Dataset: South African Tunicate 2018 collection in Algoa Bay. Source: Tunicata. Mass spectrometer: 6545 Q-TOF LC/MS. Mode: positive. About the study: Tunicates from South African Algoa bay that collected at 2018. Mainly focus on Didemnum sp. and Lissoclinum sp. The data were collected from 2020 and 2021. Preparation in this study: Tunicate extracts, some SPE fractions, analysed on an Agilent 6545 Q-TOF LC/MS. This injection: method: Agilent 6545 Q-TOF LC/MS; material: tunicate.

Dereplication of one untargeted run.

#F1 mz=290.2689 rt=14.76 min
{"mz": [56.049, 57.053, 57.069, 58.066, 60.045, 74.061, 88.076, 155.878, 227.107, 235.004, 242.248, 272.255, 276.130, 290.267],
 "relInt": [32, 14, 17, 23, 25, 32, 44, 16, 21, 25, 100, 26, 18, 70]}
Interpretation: Main product ions: 242.248 C15H32NO+, 88.076 C4H10NO+. The ion is C16H36NO3+. (p = 0.99)

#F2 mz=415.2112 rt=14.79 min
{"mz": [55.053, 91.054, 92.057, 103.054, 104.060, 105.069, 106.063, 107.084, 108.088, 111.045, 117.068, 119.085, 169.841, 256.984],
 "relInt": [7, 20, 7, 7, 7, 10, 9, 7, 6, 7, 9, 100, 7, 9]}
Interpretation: Peaks explained: 119.085 C9H11+, 105.069 C8H9+, 103.054 C8H7+, 91.054 C7H7+. The ion is C24H31O6+. (p = 0.98)

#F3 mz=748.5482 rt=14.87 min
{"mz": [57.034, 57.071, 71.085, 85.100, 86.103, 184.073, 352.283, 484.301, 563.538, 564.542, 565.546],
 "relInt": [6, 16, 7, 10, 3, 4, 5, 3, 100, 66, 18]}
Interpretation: Main product ions: 563.538 C37H71O3+, 352.283 C21H38NO3+, 85.100 C6H13+, 71.085 C5H11+, 57.071 C4H9+, 57.034 C3H5O+. The ion is C40H79NO9P+. (p = 0.96)

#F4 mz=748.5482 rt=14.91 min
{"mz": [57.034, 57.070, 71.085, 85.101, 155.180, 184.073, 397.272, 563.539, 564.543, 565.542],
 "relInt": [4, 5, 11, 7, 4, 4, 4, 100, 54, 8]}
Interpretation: Fragments: 563.539 C37H71O3+, 85.101 C6H13+, 71.085 C5H11+. The ion is C40H79NO9P+. (p = 0.96)

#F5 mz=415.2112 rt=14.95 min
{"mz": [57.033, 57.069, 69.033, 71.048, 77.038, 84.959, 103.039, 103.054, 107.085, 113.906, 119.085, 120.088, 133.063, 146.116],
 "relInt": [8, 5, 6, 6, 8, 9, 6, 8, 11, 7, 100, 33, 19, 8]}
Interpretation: Main product ions: 119.085 C9H11+, 107.085 C8H11+, 57.033 C3H5O+. The ion is C24H31O6+. (p = 0.97)

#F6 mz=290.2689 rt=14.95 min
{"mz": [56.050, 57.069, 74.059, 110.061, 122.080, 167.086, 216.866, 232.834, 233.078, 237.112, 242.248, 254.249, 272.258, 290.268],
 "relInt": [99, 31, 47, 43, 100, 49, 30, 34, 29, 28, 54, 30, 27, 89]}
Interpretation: Peaks explained: 122.080 C4H12NO3+, 56.050 C3H6N+. The ion is C16H36NO3+. (p = 0.96).
Chance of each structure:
hydroxyhexadecanoate, CCCCCCCCCCCCCCC(O)C(=O)O as [M+NH4]+: 0.09
1-(octan-4-ylamino)-3-(2-propan-2-yloxyethoxy)propan-2-ol, CCCCC(CCC)NCC(O)COCCOC(C)C as [M+H]+: 0.03
something else: 0.88

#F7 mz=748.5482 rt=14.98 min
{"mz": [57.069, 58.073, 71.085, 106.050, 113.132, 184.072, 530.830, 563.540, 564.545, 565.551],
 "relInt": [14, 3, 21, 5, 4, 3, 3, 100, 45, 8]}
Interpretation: The ion is C40H79NO9P+. Likely class: Glycerophospholipids. (p = 0.96)

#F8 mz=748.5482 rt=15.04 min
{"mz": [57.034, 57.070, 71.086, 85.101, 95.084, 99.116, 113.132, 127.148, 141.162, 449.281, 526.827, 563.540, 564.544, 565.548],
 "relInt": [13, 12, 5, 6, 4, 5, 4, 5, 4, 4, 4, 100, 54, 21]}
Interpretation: Fragment formulas: 563.540 C37H71O3+, 85.101 C6H13+, 57.070 C4H9+, 57.034 C3H5O+. The ion is C40H79NO9P+. (p = 0.96)
